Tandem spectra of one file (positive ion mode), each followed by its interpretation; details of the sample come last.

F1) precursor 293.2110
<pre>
55.0549 59 (C4H7+)
57.0706 41 (C4H9+)
67.0548 51 (C5H7+)
79.0548 59 (C6H7+)
81.0704 56 (C6H9+)
93.0703 54 (C7H9+)
95.0495 94 (C6H7O+)
95.0859 42 (C7H11+)
105.0701 44 (C8H9+)
107.0494 61 (C7H7O+)
107.0858 70 (C8H11+)
119.0857 47 (C9H11+)
137.0960 69 (C9H13O+)
149.0961 100 (C10H13O+)
</pre>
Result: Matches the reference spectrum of FA 18:3;O2: C18H30O4, ion [M+H-H2O]+. Class: fatty acid. Retention time: 4.4 min.

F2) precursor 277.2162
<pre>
67.0549 41 (C5H7+)
69.0705 28 (C5H9+)
79.0548 47 (C6H7+)
81.0704 62 (C6H9+)
93.0703 100 (C7H9+)
95.0859 55 (C7H11+)
107.0858 73 (C8H11+)
109.1014 28 (C8H13+)
119.0857 26 (C9H11+)
121.1013 80
135.1169 73
147.1169 24 (C11H15+)
149.1324 36 (C11H17+)
277.2156 33 (C18H29O2+ precursor)
</pre>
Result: [M+H-H2O]+ of FA 18:3;O, C18H30O3; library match, given at the level the spectrum supports. (fatty acid). Retention time: 4.6 min.

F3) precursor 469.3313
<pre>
81.0703 18 (C6H9+)
95.0859 13 (C7H11+)
107.0858 18 (C8H11+)
109.1016 17 (C8H13+)
119.0856 19 (C9H11+)
121.1011 21
133.1013 19
135.0804 29 (C9H11O+)
147.1166 16 (C11H15+)
159.1169 16 (C12H15+)
161.0960 100 (C11H13O+)
173.1320 13 (C13H17+)
175.1116 13 (C12H15O+)
177.1270 14 (C12H17O+)
</pre>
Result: [M+H]+ of C30H44O4; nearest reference CC1(C(=O)O)CCC2(C)CCC3(C)C(=C2C1)CC(=O)C1C2(C)CCC(=O)C(C)(C)C2CCC13C, or a close isomer. Retention time: 4.6 min.

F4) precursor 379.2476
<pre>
81.0704 31 (C6H9+)
93.0703 35 (C7H9+)
95.0859 38 (C7H11+)
105.0702 32 (C8H9+)
107.0857 56 (C8H11+)
109.1014 39 (C8H13+)
111.0807 29
119.0856 40 (C9H11+)
121.1012 49
133.1012 38
135.0804 100 (C9H11O+)
135.1167 35
147.1166 75 (C11H15+)
161.1326 40 (C12H17+)
</pre>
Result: Formula C22H34O5, ion [M+H]+. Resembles 5-[5-(acetyloxymethyl)-1,2,4a-trimethyl-7-oxo-3,4,8,8a-tetrahydro-2H-naphthalen-1-yl]-3-methylpentanoic acid (CC(=O)OCC1=CC(=O)CC2C1(C)CCC(C)C2(C)CCC(C)CC(=O)O) but not peak for peak; possibly an isomer. Compound class: Lipids and lipid-like molecules / Prenol lipids. Retention time: 4.6 min.

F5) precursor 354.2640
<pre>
67.0547 46 (C5H7+)
69.0705 72 (C5H9+)
81.0704 100 (C6H9+)
83.0860 52 (C6H11+)
93.0704 65 (C7H9+)
95.0860 92 (C7H11+)
97.0652 47 (C6H9O+)
105.0702 48 (C8H9+)
107.0860 77 (C8H11+)
109.1013 71 (C8H13+)
119.0856 75 (C9H11+)
121.1013 84
133.1010 55
135.1168 66
</pre>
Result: Tentative: 14-hydroxy-14-(hydroxymethyl)-5,9-dimethyltetracyclo[11.2.1.0,.0,]hexadecane-5-carboxylic acid (C20H32O4, [M+NH4]+), C1CC(C)(C(=O)O)C2CCC34CC(CCC3C2(C)C1)C(O)(CO)C4, or a close isomer. (Lipids and lipid-like molecules > Prenol lipids). Retention time: 4.7 min.

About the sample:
Organism: Euphorbiaceae
Mass spectrometer: Q-Exactive Plus
Study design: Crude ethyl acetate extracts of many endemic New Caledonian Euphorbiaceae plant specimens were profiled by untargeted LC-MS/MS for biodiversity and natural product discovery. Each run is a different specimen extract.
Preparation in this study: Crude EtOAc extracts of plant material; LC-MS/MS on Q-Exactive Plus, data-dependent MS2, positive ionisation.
Setting: New Caledonia
Extract: ethyl acetate
Method: Q-Exactive Plus, ddMS2, positive mode
Material: plant crude extract
Dataset: New Caledonian Euphorbiaceae part2
